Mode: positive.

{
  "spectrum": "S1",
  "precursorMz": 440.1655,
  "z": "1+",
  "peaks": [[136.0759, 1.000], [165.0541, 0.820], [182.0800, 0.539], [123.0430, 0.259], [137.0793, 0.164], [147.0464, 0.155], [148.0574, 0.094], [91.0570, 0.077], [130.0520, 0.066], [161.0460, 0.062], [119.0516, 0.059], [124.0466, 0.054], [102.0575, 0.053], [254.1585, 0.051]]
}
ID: C19H26N3O9+; most likely C19H25N3O9 as [M+H]+. No structure assigned. (p = 0.96). RT = 0.5 min.
Chance of each structure for C19H25N3O9 [M+H]+: Glu-Glu-Tyr, NC(CCC(=O)O)C(=O)NC(CCC(=O)O)C(=O)NC(Cc1ccc(O)cc1)C(=O)O 30% | other 70%
Fragment ions: 123.0430 C7H7O2+ | 136.0759 C8H10NO+ | 165.0541 C9H9O3+ | 182.0800 C9H12NO3+

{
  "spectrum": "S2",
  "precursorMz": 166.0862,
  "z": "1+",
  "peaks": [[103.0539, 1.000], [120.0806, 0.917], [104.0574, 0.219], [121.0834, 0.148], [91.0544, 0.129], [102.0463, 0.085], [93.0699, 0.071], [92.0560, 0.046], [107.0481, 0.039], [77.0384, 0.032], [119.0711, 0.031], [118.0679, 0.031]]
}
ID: C9H11NO2, [M+H]+: Phenylalanine or an isomer (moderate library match). NC(Cc1ccccc1)C(=O)O. RT = 0.6 min.
Fragment ions: 91.0544 C7H7+ | 93.0699 C7H9+ | 103.0539 C8H7+ | 120.0806 C8H10N+

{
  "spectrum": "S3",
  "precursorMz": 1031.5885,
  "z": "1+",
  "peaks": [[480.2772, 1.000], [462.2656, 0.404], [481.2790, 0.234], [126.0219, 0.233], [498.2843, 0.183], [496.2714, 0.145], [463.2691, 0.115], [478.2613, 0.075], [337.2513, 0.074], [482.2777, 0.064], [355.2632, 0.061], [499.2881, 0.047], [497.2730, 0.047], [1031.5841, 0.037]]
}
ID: Composition C52H91N2O14S2+; not identified further. Class: Steroids and steroid derivatives. (p = 1.00). RT = 2.2 min.
Chance of each structure for C26H45NO7S [2M+H]+: taurohyocholic acid, CC(CCC(=O)NCCS(=O)(=O)O)C1CCC2C3C(O)C(O)C4CC(O)CCC4(C)C3CCC12C 30% | other 70%
Fragment ions: 126.0219 C2H8NO3S+ | 355.2632 C24H35O2+ | 462.2656 C26H40NO4S+ | 482.2777 C22H44NO8S+ | 1031.5841 C52H91N2O14S2+ (precursor)

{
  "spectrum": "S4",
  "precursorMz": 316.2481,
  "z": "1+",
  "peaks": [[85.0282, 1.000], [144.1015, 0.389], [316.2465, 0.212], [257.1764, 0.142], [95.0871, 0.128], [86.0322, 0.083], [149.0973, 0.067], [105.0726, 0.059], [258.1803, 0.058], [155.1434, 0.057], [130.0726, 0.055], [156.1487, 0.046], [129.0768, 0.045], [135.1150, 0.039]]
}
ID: Composition C17H34NO4+; not identified further. Class: Fatty Acyls. (p = 1.00). RT = 2.6 min.
Fragment ions: 85.0282 C4H5O2+ | 144.1015 C7H14NO2+ | 155.1434 C10H19O+ | 316.2465 C17H34NO4+ (precursor)

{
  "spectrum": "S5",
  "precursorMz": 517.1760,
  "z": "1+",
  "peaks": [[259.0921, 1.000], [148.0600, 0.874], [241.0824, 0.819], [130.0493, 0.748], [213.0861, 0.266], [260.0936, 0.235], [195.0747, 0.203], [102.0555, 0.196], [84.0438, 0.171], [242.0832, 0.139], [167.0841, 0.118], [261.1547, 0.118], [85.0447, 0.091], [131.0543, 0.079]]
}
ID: Composition C20H29N4O12+; not identified further. (p = 0.92). RT = 0.5 min.
Fragment ions: 84.0438 C4H6NO+ | 102.0555 C4H8NO2+ | 130.0493 C5H8NO3+ | 148.0600 C5H10NO4+ | 213.0861 C9H13N2O4+ | 241.0824 C10H13N2O5+ | 259.0921 C10H15N2O6+ | 261.1547 C10H21N4O4+

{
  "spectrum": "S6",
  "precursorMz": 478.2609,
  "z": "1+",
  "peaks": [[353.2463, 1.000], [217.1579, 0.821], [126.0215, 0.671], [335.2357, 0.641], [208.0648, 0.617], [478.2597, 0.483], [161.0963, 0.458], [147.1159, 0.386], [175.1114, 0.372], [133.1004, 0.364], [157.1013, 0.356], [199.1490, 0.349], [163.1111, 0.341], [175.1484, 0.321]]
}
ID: C26H40NO5S+; most likely C26H39NO5S as [M+H]+. No structure assigned. Class: Steroids and steroid derivatives. (p = 0.89). RT = 2.4 min.
Chance of each structure: CC(CCC(=O)NCCS(=O)(=O)O)C1CCC2C3C=CC4=CC(=O)CCC4(C)C3CCC12C as [M+H]+ (in silico) 17% | CC(CCC(=O)NCCS(=O)(=O)O)C1CCC2C3C(O)CC4=CC(=O)CCC4(C)C3CCC12C as [M+H-H2O]+ 6% | other 77%
Fragment ions: 126.0215 C2H8NO3S+ | 133.1004 C10H13+ | 147.1159 C11H15+ | 157.1013 C12H13+ | 161.0963 C11H13O+ | 163.1111 C11H15O+ | 175.1114 C12H15O+ | 175.1484 C13H19+ | 217.1579 C15H21O+ | 335.2357 C24H31O+ | 353.2463 C24H33O2+ | 478.2597 C26H40NO5S+ (precursor)

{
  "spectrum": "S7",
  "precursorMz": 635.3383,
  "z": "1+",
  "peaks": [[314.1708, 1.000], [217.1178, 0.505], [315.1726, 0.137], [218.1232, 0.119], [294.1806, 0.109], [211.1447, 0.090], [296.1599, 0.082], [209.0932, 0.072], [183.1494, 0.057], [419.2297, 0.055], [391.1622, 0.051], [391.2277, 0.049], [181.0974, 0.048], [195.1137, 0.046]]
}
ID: C30H47N6O9+; most likely C30H46N6O9 as [M+H]+. No structure assigned. (p = 0.90). RT = 1.9 min.
Chance of each structure for C30H46N6O9 [M+H]+: CC(C)CC(NC(=O)C1CCCN1C(=O)C1CCC(=O)N1)C(=O)N1CCCC1C(=O)N1CCCC1C(=O)NC(C(=O)O)C(C)O (in silico) 13% | CCC(C)C(NC(=O)C1CCCN1C(=O)C1CCC(=O)N1)C(=O)N1CCCC1C(=O)N1CCCC1C(=O)NC(C(=O)O)C(C)O (in silico) 3% | other 84%
Fragment ions: 181.0974 C9H13N2O2+ | 183.1494 C10H19N2O+ | 211.1447 C11H19N2O2+ | 217.1178 C9H17N2O4+ | 294.1806 C15H24N3O3+ | 296.1599 C14H22N3O4+ | 314.1708 C14H24N3O5+

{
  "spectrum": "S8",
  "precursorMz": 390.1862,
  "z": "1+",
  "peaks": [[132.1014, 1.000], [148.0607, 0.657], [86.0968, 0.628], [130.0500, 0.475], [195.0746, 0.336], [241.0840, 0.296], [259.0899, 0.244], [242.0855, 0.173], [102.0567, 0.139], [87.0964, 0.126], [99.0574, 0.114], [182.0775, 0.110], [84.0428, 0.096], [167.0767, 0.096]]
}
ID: C16H28N3O8+; most likely C16H27N3O8 as [M+H]+. No structure assigned. (p = 0.93). RT = 0.4 min.
Chance of each structure for C16H27N3O8 [M+H]+: Glu-Glu-Ile, CCC(C)C(NC(=O)C(CCC(=O)O)NC(=O)C(N)CCC(=O)O)C(=O)O 13% | Glu-Glu-Leu, CC(C)CC(NC(=O)C(CCC(=O)O)NC(=O)C(N)CCC(=O)O)C(=O)O 9% | other 78%
Fragment ions: 86.0968 C5H12N+ | 130.0500 C5H8NO3+ | 132.1014 C6H14NO2+ | 148.0607 C5H10NO4+ | 182.0775 C4H12N3O5+ | 241.0840 C13H11N3O2+• | 242.0855 C7H16NO8+

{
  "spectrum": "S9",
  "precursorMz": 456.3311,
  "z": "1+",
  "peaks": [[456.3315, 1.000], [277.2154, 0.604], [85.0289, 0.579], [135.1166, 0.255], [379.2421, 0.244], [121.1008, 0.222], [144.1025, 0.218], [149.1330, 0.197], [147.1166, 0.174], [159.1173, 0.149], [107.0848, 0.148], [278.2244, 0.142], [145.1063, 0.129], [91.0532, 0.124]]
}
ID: [M+H]+ of CAR 18:2;O2, C25H45NO6 (rule-based lipid annotation). RT = 2.8 min.
Fragment ions: 85.0289 C4H5O2+ | 91.0532 C7H7+ | 107.0848 C8H11+ | 121.1008 C9H13+ | 135.1166 C10H15+ | 144.1025 C7H14NO2+ | 147.1166 C11H15+ | 149.1330 C11H17+ | 159.1173 C12H15+ | 277.2154 C18H29O2+ | 278.2244 C18H30O2+• | 456.3315 C25H46NO6+ (precursor)

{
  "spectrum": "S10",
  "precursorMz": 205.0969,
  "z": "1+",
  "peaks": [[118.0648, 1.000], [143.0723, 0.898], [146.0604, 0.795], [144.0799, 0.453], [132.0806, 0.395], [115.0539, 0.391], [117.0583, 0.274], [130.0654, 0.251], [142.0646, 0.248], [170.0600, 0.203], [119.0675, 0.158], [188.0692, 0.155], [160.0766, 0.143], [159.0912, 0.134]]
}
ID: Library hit: Tryptophan; C11H12N2O2; [M+H]+; NC(Cc1c[nH]c2ccccc12)C(=O)O. RT = 1.2 min.
Fragment ions: 115.0539 C9H7+ | 118.0648 C8H8N+ (piece *c1c[nH]c2ccccc12) | 130.0654 C9H8N+ indolylmethyl (quinolinium) | 132.0806 C9H10N+ (piece *Cc1c[nH]c2ccccc12) | 142.0646 C10H8N+ | 143.0723 C10H9N+• | 144.0799 C10H10N+ | 146.0604 C9H8NO+ | 159.0912 C10H11N2+ tryptophan immonium | 170.0600 C11H8NO+ | 188.0692 C11H10NO2+

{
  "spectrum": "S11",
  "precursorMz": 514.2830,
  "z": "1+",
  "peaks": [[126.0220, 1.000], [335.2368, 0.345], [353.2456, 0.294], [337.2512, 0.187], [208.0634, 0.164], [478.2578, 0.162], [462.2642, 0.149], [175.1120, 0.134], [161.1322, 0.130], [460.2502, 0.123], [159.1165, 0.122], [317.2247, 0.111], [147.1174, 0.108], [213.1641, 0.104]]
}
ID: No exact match. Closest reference: taurohyocholic acid, CC(CCC(=O)NCCS(=O)(=O)O)C1CCC2C3C(O)C(O)C4CC(O)CCC4(C)C3CCC12C ([M+H-H2O]+ 498.2884), shifted by +15.9949 (+O). That gives C26H44NO7S+. Reads as an extra oxygen (hydroxylated or oxidized form). The link is tentative. RT = 2.2 min.
Fragment ions: 126.0220 C2H8NO3S+ | 147.1174 C11H15+ | 159.1165 C12H15+ | 161.1322 C12H17+ | 175.1120 C12H15O+ | 208.0634 C7H14NO4S+ | 213.1641 C16H21+ | 335.2368 C24H31O+ | 337.2512 C24H33O+ | 353.2456 C24H33O2+

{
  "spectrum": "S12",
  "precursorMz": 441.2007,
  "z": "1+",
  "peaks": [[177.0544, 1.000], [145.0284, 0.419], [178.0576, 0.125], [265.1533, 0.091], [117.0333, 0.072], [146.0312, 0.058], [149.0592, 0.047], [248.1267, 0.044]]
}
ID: Formula C24H28N2O6, ion [M+H]+. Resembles Diferuloyl putrescine (COc1cc(C=CC(=O)NCCCCNC(=O)C=Cc2ccc(O)c(OC)c2)ccc1O) but not peak for peak; possibly an isomer. RT = 2.2 min.
Fragment ions: 117.0333 C8H5O+ | 145.0284 C9H5O2+ | 149.0592 C9H9O2+ | 177.0544 C10H9O3+ | 248.1267 C14H18NO3+ | 265.1533 C14H21N2O3+

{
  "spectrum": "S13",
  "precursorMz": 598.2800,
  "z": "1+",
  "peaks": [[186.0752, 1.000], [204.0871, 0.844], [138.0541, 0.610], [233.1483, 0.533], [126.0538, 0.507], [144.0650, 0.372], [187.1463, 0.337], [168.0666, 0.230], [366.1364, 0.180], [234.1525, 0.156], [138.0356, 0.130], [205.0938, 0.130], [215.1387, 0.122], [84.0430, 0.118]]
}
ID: C24H44N3O14+; most likely C24H43N3O14 as [M+H]+. No structure assigned. Class: Organooxygen compounds. (p = 0.95). RT = 0.8 min.
Chance of each structure for C24H43N3O14 [M+H]+: CCC(C)C(NC(=O)C(N)C(C)OC1OC(CO)C(O)C(OC2OC(CO)C(O)C(O)C2O)C1NC(C)=O)C(=O)O (in silico) 8% | CC(=O)NC1C(OC(C)C(N)C(=O)NC(CC(C)C)C(=O)O)OC(CO)C(O)C1OC1OC(CO)C(O)C(O)C1O (in silico) 4% | other 88%
Fragment ions: 126.0538 C6H8NO2+ | 138.0541 C7H8NO2+ | 144.0650 C6H10NO3+ | 186.0752 C8H12NO4+ | 204.0871 C8H14NO5+ | 215.1387 C10H19N2O3+ | 233.1483 C10H21N2O4+ | 366.1364 C9H24N3O12+

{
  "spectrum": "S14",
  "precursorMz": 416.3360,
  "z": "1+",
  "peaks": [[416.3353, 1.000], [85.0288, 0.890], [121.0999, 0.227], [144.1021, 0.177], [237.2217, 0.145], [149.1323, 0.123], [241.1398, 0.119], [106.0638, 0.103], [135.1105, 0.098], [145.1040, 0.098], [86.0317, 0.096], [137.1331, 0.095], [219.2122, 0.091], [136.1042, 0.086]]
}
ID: CAR 16:0;O, C23H45NO5, [M+H]+; acylcarnitine by its class-specific fragments. RT = 2.7 min.
Fragment ions: 85.0288 C4H5O2+ | 121.0999 C9H13+ | 137.1331 C10H17+ | 144.1021 C7H14NO2+ | 149.1323 C11H17+ | 237.2217 C16H29O+ | 416.3353 C23H46NO5+ (precursor)

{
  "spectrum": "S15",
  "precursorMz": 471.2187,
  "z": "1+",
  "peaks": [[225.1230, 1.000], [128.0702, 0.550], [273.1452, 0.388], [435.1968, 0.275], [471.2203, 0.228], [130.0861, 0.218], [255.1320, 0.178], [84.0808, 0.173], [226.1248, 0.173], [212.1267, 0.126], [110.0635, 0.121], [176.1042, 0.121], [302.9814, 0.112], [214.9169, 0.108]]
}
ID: Composition C18H35N2O12+; not identified further. (p = 0.98). RT = 0.3 min.
Fragment ions: 84.0808 C5H10N+ | 128.0702 C6H10NO2+ | 130.0861 C6H12NO2+ | 212.1267 C11H18NO3+ | 225.1230 C11H17N2O3+ | 255.1320 C12H19N2O4+ | 273.1452 C12H21N2O5+ | 435.1968 C18H31N2O10+ | 471.2203 C18H35N2O12+ (precursor)

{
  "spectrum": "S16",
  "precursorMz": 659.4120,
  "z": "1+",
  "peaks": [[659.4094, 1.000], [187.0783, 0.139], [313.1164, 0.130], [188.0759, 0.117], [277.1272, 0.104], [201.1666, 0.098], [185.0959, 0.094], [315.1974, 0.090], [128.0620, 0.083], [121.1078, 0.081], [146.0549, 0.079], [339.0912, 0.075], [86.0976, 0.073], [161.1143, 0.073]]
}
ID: Ion C30H54F3N10OS+; neutral C30H53F3N10OS, RDBE 8; structure open. RT = 2.9 min.
Fragment ions: 187.0783 C7H9F2N4+ | 201.1666 C12H25S+ | 659.4094 C30H54F3N10OS+ (precursor)

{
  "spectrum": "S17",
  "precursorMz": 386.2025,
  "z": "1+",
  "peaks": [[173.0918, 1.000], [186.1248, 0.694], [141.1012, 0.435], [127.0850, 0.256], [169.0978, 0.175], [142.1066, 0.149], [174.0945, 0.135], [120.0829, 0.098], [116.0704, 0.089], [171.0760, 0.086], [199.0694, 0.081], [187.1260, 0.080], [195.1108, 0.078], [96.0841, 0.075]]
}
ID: C16H28N5O6+; most likely C16H27N5O6 as [M+H]+. No structure assigned. (p = 0.92). RT = 0.7 min.
Chance of each structure for C16H27N5O6 [M+H]+: CC(C)C(NC(=O)C(N)CC(N)=O)C(=O)N1CCCC1C(=O)NCC(=O)O (in silico) 18% | other 82%
Fragment ions: 116.0704 C5H10NO2+ | 141.1012 C7H13N2O+ | 169.0978 C8H13N2O2+ | 171.0760 C7H11N2O3+ | 173.0918 C7H13N2O3+

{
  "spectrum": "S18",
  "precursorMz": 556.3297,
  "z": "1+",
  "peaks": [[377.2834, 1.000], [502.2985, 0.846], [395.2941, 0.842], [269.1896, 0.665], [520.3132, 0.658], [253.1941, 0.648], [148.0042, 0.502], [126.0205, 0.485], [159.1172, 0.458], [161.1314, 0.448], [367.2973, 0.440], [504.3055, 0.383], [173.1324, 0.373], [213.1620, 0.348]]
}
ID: C29H50NO7S+; most likely C29H49NO7S as [M+H]+. No structure assigned. Class: Steroids and steroid derivatives. (p = 0.82). RT = 2.3 min.
Chance of each structure for C29H49NO7S [M+H]+: CC(=CCCC(C)C1CCC2C3C(O)C(O)C4CC(O)CCC4(C)C3CCC12C)C(=O)NCCS(=O)(=O)O (in silico) 7% | CC(CCCC(C)C1CCC2C3C(=O)CC4CC(O)CCC4(C)C3CC(O)C12C)C(=O)NCCS(=O)(=O)O (in silico) 3% | other 90%
Fragment ions: 159.1172 C12H15+ | 161.1314 C12H17+ | 173.1324 C13H17+ | 253.1941 C19H25+ | 269.1896 C19H25O+ | 367.2973 C26H39O+ | 377.2834 C27H37O+ | 395.2941 C27H39O2+ | 502.2985 C29H44NO4S+

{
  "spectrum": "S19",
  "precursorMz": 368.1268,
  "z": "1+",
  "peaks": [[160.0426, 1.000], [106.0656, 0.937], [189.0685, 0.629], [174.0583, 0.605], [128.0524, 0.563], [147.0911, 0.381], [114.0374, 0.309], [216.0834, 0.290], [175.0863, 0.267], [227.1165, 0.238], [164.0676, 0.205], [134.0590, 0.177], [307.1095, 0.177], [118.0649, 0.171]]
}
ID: C16H22N3O5S+; most likely C16H21N3O5S as [M+H]+. No structure assigned. Class: Carboxylic acids and derivatives. (p = 0.96). RT = 1.4 min.
Chance of each structure for C16H21N3O5S [M+H]+: CC1(C)SC(C(NC(=O)C(N)c2ccccc2)C(=O)O)NC1C(=O)O 48% | other 52%
Fragment ions: 106.0656 C7H8N+ | 114.0374 C5H8NS+ | 118.0649 C8H8N+ | 128.0524 C6H10NS+ | 134.0590 C8H8NO+ | 147.0911 C9H11N2+ | 160.0426 C6H10NO2S+ | 174.0583 C7H12NO2S+ | 175.0863 C10H11N2O+ | 216.0834 C13H14NS+ | 227.1165 C14H15N2O+ | 307.1095 C15H19N2O3S+

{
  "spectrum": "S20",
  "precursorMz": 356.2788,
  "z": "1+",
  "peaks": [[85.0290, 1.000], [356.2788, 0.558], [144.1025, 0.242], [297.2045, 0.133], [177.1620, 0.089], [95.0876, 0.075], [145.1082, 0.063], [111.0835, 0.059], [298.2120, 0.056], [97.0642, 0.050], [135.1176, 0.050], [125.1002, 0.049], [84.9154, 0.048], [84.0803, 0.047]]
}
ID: acylcarnitine; CAR 13:1; C20H37NO4; [M+H]+. RT = 3.0 min.
Fragment ions: 84.0803 C5H10N+ | 85.0290 C4H5O2+ | 97.0642 C6H9O+ | 144.1025 C7H14NO2+ | 297.2045 C17H29O4+ | 356.2788 C20H38NO4+ (precursor)

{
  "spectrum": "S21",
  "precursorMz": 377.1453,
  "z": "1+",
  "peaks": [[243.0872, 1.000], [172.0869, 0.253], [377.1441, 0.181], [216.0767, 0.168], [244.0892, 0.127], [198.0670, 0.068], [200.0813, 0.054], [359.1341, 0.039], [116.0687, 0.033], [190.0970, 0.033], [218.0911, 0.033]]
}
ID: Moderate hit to Riboflavin, Cc1cc2nc3c(=O)[nH]c(=O)nc-3n(CC(O)C(O)C(O)CO)c2cc1C; C17H20N4O6 as [M+H]+. The formula is firmer than the structure. RT = 1.9 min.
Fragment ions: 172.0869 C10H10N3+ | 190.0970 C10H12N3O+ | 200.0813 C11H10N3O+ | 216.0767 C11H10N3O2+ | 218.0911 C11H12N3O2+ | 243.0872 C12H11N4O2+ | 377.1441 C17H21N4O6+ (precursor)

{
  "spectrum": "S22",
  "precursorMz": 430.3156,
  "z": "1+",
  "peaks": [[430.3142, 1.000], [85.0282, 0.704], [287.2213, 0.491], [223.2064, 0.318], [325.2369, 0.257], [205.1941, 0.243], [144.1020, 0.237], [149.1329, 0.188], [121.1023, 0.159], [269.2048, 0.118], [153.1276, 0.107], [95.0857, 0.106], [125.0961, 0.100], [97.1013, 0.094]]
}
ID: Fragments are those of a acylcarnitine. Mass fits CAR 16:1;O2, C23H43NO6, as [M+H]+. Only the carbons, unsaturation and extra oxygens of the chain are known. RT = 2.7 min.
Fragment ions: 85.0282 C4H5O2+ | 95.0857 C7H11+ | 97.1013 C7H13+ | 125.0961 C8H13O+ | 144.1020 C7H14NO2+ | 149.1329 C11H17+ | 153.1276 C10H17O+ | 205.1941 C15H25+ | 287.2213 C16H31O4+ | 325.2369 C19H33O4+ | 430.3142 C23H44NO6+ (precursor)

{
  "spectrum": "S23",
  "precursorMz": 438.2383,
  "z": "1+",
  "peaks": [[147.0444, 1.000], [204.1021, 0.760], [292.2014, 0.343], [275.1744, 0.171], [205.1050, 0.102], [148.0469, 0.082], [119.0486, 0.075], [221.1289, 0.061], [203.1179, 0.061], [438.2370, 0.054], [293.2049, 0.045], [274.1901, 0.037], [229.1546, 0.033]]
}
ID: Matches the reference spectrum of Dicoumaroyl Spermidine. Formula C25H31N3O4, ion [M+H]+, structure O=C(C=Cc1ccc(O)cc1)NCCCCNCCCNC(=O)C=Cc1ccc(O)cc1. RT = 2.0 min.
Fragment ions: 119.0486 C8H7O+ (piece *C=Cc1ccc(O)cc1) | 147.0444 C9H7O2+ coumaroyl acylium | 203.1179 C12H15N2O+ | 204.1021 C12H14NO2+ (piece *CCCNC(=O)C=Cc1ccc(O)cc1) | 221.1289 C12H17N2O2+ (piece *NCCCNC(=O)C=Cc1ccc(O)cc1) | 274.1901 C16H24N3O+ | 275.1744 C16H23N2O2+ | 292.2014 C16H26N3O2+ | 438.2370 C25H32N3O4+ (precursor)

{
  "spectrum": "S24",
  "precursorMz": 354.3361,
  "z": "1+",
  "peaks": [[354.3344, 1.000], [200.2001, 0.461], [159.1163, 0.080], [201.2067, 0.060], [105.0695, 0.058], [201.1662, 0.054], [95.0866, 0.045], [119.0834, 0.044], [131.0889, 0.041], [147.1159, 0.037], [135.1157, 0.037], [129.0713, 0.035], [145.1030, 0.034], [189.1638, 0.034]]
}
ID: Composition C22H44NO2+; not identified further. (p = 0.94). RT = 2.5 min.
Fragment ions: 105.0695 C8H9+ | 135.1157 C10H15+ | 147.1159 C11H15+ | 159.1163 C12H15+ | 189.1638 C14H21+ | 200.2001 C12H26NO+ | 354.3344 C22H44NO2+ (precursor)

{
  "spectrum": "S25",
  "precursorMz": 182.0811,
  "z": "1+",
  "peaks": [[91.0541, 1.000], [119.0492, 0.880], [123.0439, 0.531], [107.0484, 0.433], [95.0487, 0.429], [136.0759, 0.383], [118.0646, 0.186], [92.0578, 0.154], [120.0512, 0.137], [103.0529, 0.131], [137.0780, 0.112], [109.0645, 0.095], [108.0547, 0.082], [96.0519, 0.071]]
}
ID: Level 3: C9H11NO3 | [M+H]+ | Tyrosine or isomer | NC(Cc1ccc(O)cc1)C(=O)O. RT = 0.4 min.
Fragment ions: 91.0541 C7H7+ | 95.0487 C6H7O+ | 107.0484 C7H7O+ | 109.0645 C7H9O+ | 119.0492 C8H7O+ | 123.0439 C7H7O2+ | 136.0759 C8H10NO+

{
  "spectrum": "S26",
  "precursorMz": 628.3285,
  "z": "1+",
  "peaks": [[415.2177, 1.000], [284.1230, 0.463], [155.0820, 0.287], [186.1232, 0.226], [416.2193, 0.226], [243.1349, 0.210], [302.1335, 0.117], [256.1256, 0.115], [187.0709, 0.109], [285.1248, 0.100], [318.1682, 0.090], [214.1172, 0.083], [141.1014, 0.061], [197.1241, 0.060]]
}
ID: C27H46N7O10+; most likely C27H45N7O10 as [M+H]+. No structure assigned. (p = 0.97). RT = 1.9 min.
Chance of each structure for C27H45N7O10 [M+H]+: CCC(C)C(NC(=O)C(CCC(=O)O)NC(=O)CNC(=O)C1CCCN1C(=O)C(NC(=O)C(N)CC(N)=O)C(C)C)C(=O)O (in silico) 8% | CC(C)CC(NC(=O)C(CCC(=O)O)NC(=O)CNC(=O)C1CCCN1C(=O)C(NC(=O)C(N)CC(N)=O)C(C)C)C(=O)O (in silico) 3% | other 89%
Fragment ions: 141.1014 C7H13N2O+ | 155.0820 C7H11N2O2+ | 186.1232 C8H16N3O2+ | 187.0709 C7H11N2O4+ | 197.1241 C5H17N4O4+ | 214.1172 C9H16N3O3+ | 243.1349 C12H15N6+ | 256.1256 C6H18N5O6+ | 284.1230 C12H18N3O5+ | 302.1335 C12H20N3O6+ | 415.2177 C18H31N4O7+

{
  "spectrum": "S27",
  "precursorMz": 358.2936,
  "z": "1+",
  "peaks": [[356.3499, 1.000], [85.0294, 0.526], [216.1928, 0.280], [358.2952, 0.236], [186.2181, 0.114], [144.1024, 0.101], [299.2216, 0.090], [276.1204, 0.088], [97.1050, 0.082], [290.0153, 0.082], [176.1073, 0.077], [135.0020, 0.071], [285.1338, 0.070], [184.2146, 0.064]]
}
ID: Lipid: CAR 13:0 (C20H39NO4, [M+H]+). RT = 3.2 min.
Fragment ions: 144.1024 C7H14NO2+ | 176.1073 C11H14NO+ | 299.2216 C17H31O4+ | 358.2952 C20H40NO4+ (precursor)

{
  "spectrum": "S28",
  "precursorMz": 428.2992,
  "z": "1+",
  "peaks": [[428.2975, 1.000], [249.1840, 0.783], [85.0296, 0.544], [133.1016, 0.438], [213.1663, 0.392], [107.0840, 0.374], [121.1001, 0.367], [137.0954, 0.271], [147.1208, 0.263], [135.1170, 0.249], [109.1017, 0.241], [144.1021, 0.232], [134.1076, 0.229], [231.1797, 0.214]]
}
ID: Fragments are those of a acylcarnitine. Mass fits CAR 16:2;O2, C23H41NO6, as [M+H]+. The places of the oxygens and of any double bond are not determined. RT = 2.6 min.
Fragment ions: 109.1017 C8H13+ | 121.1001 C9H13+ | 133.1016 C10H13+ | 135.1170 C10H15+ | 137.0954 C9H13O+ | 144.1021 C7H14NO2+ | 249.1840 C16H25O2+ | 428.2975 C23H42NO6+ (precursor)

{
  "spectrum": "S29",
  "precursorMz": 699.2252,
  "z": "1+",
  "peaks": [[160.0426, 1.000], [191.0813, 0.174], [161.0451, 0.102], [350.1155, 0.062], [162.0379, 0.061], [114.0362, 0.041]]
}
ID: Composition C32H39N6O8S2+; not identified further. (p = 0.99). RT = 2.0 min.
Chance of each structure for C16H19N3O4S [2M+H]+: Ampicillin, CC1(C)SC2C(NC(=O)C(N)c3ccccc3)C(=O)N2C1C(=O)O 30% | CC1(C)SC(C2NC(=O)C(c3ccccc3)NC2=O)NC1C(=O)O 7% | Penicillin T, CC1(C)SC2C(NC(=O)Cc3ccc(N)cc3)C(=O)N2C1C(=O)O 3% | other 60%
Fragment ions: 114.0362 C5H8NS+ | 160.0426 C6H10NO2S+ | 191.0813 C10H11N2O2+

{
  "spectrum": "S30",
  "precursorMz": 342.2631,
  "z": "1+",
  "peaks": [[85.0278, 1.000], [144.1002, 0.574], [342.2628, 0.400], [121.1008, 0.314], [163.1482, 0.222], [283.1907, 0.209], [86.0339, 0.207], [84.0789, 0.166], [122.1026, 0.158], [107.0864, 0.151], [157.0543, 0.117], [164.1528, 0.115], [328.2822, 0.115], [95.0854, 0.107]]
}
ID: Lipid: CAR 12:1 (C19H35NO4, [M+H]+). The chain is known only by its carbons and double bonds. RT = 2.8 min.
Fragment ions: 85.0278 C4H5O2+ | 95.0854 C7H11+ | 121.1008 C9H13+ | 163.1482 C12H19+ | 283.1907 C16H27O4+ | 342.2628 C19H36NO4+ (precursor)

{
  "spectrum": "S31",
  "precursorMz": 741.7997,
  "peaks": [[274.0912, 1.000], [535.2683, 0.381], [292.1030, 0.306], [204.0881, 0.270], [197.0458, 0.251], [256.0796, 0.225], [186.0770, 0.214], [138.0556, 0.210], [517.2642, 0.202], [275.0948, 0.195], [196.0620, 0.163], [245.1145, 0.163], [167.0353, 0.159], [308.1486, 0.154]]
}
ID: Unknown. RT = 0.6 min

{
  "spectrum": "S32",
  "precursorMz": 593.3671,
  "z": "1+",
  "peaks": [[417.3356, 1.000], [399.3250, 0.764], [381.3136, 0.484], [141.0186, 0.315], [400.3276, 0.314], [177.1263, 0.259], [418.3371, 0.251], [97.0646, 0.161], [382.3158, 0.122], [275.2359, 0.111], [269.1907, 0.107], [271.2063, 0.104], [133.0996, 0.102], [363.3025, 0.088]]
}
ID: C33H53O9+; most likely C33H52O9 as [M+H]+. No structure assigned. (p = 0.93). RT = 2.9 min.
Fragment ions: 97.0646 C6H9O+ | 141.0186 C6H5O4+ | 177.1263 C12H17O+ | 269.1907 C19H25O+ | 271.2063 C19H27O+ | 275.2359 C19H31O+ | 363.3025 C27H39+ | 381.3136 C27H41O+ | 399.3250 C27H43O2+ | 417.3356 C27H45O3+

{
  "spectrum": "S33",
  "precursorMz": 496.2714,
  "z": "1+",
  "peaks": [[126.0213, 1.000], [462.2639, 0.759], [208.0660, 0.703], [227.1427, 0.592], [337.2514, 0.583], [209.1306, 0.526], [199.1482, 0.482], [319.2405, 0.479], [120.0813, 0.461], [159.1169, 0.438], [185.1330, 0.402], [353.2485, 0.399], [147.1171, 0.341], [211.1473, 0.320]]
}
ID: Composition C26H42NO6S+; not identified further. Class: Steroids and steroid derivatives. (p = 1.00). RT = 2.2 min.
Fragment ions: 120.0813 C8H10N+ | 126.0213 C2H8NO3S+ | 147.1171 C11H15+ | 159.1169 C12H15+ | 185.1330 C14H17+ | 199.1482 C15H19+ | 211.1473 C16H19+ | 227.1427 C16H19O+ | 319.2405 C24H31+ | 337.2514 C24H33O+

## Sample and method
Sample origin: Mus musculus
MS platform: impact
Sample: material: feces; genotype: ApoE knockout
Dataset: ApoE-Knockout Mice Hypoxia Antibiotics
Repository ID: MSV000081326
